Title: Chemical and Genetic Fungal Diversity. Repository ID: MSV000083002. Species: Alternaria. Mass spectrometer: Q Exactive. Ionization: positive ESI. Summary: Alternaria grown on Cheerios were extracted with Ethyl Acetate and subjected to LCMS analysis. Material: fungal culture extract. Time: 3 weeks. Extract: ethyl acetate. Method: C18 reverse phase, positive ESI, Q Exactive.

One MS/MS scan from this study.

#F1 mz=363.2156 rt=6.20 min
# strong [> 25 %]
109.1010 [C8H13+]	187.1478 [C14H19+]	345.2050 [C21H29O4+]	363.2153 [C21H31O5+ (precursor)]	189.1634 [C14H21+]	145.1008 [C11H13+]	201.1633 [C15H21+]	119.0853 [C9H11+]	85.0283 [C4H5O2+]
# weak [≤ 25 %]
159.1164 [C12H15+]
Ion C21H31O5+, likely [M+H]+ of C21H30O5; structure open. Estimated probability 0.79.
